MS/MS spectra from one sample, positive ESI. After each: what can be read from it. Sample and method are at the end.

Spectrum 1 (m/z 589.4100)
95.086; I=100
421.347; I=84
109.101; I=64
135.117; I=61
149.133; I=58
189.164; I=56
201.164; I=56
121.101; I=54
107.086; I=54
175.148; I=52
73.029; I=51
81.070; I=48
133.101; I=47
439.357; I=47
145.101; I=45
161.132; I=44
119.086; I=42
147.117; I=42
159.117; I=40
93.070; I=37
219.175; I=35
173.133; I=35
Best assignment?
Composition C35H57O7+; not identified further. Class: Prenol lipids. (p = 1.00). RT = 4.4 min.
Peak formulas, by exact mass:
  73.029 C3H5O2+
  81.070 C6H9+
  93.070 C7H9+
  95.086 C7H11+
  107.086 C8H11+
  109.101 C8H13+
  119.086 C9H11+
  121.101 C9H13+
  133.101 C10H13+
  135.117 C10H15+
  145.101 C11H13+
  147.117 C11H15+
  149.133 C11H17+
  159.117 C12H15+
  161.132 C12H17+
  173.133 C13H17+
  175.148 C13H19+
  189.164 C14H21+
  201.164 C15H21+
  219.175 C15H23O+
  421.347 C30H45O+
  439.357 C30H47O2+

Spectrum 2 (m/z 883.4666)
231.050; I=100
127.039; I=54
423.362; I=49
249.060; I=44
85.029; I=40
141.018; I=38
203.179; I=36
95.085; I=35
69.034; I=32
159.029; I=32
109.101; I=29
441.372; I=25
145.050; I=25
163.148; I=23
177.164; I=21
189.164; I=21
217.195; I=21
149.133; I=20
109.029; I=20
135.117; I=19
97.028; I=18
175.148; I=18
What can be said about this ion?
Composition C45H71O17+; not identified further. (p = 0.95). RT = 4.5 min.
Peak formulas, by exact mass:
  69.034 C4H5O+
  85.029 C4H5O2+
  95.085 C7H11+
  97.028 C5H5O2+
  109.029 C6H5O2+
  109.101 C8H13+
  127.039 C6H7O3+
  135.117 C10H15+
  141.018 C6H5O4+
  145.050 C6H9O4+
  149.133 C11H17+
  159.029 C6H7O5+
  163.148 C12H19+
  175.148 C13H19+
  177.164 C13H21+
  189.164 C14H21+
  203.179 C15H23+
  217.195 C16H25+
  231.050 C9H11O7+
  249.060 C9H13O8+
  423.362 C30H47O+
  441.372 C30H49O2+

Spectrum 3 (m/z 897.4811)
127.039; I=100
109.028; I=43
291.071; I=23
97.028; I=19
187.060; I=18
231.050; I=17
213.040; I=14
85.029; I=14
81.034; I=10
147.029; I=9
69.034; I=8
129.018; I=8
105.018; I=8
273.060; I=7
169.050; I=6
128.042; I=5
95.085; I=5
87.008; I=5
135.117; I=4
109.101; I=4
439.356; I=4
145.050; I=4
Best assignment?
Composition C46H73O17+; not identified further. (p = 0.95). RT = 4.5 min.
Peak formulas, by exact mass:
  69.034 C4H5O+
  81.034 C5H5O+
  85.029 C4H5O2+
  87.008 C3H3O3+
  95.085 C7H11+
  97.028 C5H5O2+
  105.018 C3H5O4+
  109.028 C6H5O2+
  127.039 C6H7O3+
  129.018 C5H5O4+
  147.029 C5H7O5+
  169.050 C8H9O4+
  187.060 C8H11O5+
  213.040 C9H9O6+
  231.050 C9H11O7+
  273.060 C11H13O8+
  291.071 C11H15O9+

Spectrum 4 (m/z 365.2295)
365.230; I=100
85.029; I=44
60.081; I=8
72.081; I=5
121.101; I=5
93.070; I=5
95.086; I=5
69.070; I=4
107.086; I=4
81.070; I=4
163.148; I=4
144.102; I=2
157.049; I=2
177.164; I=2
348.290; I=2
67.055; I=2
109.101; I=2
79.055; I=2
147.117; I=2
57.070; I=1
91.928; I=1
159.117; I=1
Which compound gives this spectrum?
Composition C19H34NaO5+; not identified further. Another ion of the same compound would help confirm this. (p = 0.93). RT = 4.6 min.
Peak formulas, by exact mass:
  67.055 C5H7+
  69.070 C5H9+
  81.070 C6H9+
  85.029 C4H5O2+
  93.070 C7H9+
  95.086 C7H11+
  107.086 C8H11+
  109.101 C8H13+
  121.101 C9H13+
  157.049 C7H9O4+
  163.148 C12H19+
  177.164 C13H21+
  365.230 precursor

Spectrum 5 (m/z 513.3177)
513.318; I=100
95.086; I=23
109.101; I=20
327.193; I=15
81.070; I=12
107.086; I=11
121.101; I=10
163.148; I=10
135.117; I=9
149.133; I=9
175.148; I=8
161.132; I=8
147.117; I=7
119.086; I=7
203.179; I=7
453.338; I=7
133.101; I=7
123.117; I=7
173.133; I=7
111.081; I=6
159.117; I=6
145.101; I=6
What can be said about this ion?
C29H46NaO6+; most likely C29H46O6 as [M+Na]+. No structure assigned. (p = 0.92). RT = 4.6 min.
Peak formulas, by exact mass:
  81.070 C6H9+
  95.086 C7H11+
  107.086 C8H11+
  109.101 C8H13+
  111.081 C7H11O+
  119.086 C9H11+
  121.101 C9H13+
  123.117 C9H15+
  133.101 C10H13+
  135.117 C10H15+
  145.101 C11H13+
  147.117 C11H15+
  149.133 C11H17+
  159.117 C12H15+
  161.132 C12H17+
  163.148 C12H19+
  173.133 C13H17+
  175.148 C13H19+
  203.179 C15H23+
  327.193 C19H28NaO3+
  513.318 precursor
Possible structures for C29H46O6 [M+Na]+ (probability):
  C=C(C)C(CC(O)C(C)(O)C1CCC2C3=CC(=O)C4CC(O)C(O)CC4(C)C3CCC21C)C(C)O: 11%
  something else: 89%

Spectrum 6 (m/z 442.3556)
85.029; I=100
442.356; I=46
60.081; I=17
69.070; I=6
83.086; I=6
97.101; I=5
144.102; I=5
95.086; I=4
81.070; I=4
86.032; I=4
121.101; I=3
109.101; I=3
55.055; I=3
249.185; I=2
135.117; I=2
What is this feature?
Lipid CAR 18:1;O (C25H47NO5, [M+H]+); chains and positions are not fixed. (p = 0.93). RT = 4.6 min.
Peak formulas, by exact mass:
  60.081 C3H10N+
  69.070 C5H9+
  81.070 C6H9+
  83.086 C6H11+
  85.029 C4H5O2+
  95.086 C7H11+
  97.101 C7H13+
  144.102 C7H14NO2+
  442.356 precursor

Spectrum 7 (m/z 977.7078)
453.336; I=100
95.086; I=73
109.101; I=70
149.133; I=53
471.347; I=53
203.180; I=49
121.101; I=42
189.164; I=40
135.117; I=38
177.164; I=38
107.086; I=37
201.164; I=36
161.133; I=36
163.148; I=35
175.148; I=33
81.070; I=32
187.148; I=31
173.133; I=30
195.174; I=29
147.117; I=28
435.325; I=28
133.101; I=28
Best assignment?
Composition C60H97O10+; not identified further. (p = 0.93). RT = 4.6 min.
Peak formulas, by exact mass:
  81.070 C6H9+
  95.086 C7H11+
  107.086 C8H11+
  109.101 C8H13+
  121.101 C9H13+
  133.101 C10H13+
  135.117 C10H15+
  147.117 C11H15+
  149.133 C11H17+
  161.133 C12H17+
  163.148 C12H19+
  173.133 C13H17+
  175.148 C13H19+
  177.164 C13H21+
  187.148 C14H19+
  189.164 C14H21+
  195.174 C13H23O+
  201.164 C15H21+
  203.180 C15H23+
  435.325 C30H43O2+
  453.336 C30H45O3+
  471.347 C30H47O4+

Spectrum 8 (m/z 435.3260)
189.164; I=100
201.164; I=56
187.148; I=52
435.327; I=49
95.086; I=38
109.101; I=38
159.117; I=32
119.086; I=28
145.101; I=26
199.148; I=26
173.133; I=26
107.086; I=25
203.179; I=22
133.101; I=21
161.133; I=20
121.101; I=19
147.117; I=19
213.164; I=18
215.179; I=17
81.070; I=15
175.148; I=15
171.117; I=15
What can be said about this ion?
Composition C30H43O2+; not identified further. (p = 1.00). RT = 4.6 min.
Peak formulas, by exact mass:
  81.070 C6H9+
  95.086 C7H11+
  107.086 C8H11+
  109.101 C8H13+
  119.086 C9H11+
  121.101 C9H13+
  133.101 C10H13+
  145.101 C11H13+
  147.117 C11H15+
  159.117 C12H15+
  161.133 C12H17+
  171.117 C13H15+
  173.133 C13H17+
  175.148 C13H19+
  187.148 C14H19+
  189.164 C14H21+
  199.148 C15H19+
  201.164 C15H21+
  203.179 C15H23+
  213.164 C16H21+
  215.179 C16H23+
  435.327 precursor

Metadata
Organism or sample type: Mus musculus
Mass spectrometer: Q Exactive
Preparation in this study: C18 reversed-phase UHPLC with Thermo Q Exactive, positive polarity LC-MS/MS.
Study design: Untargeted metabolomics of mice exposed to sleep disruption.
Run details: method: C18 reversed-phase UHPLC, positive mode, Q Exactive; strain: C57BL/6N; treatment: sleep disruption (group not specified)
Study: ONR MouseStudy
MassIVE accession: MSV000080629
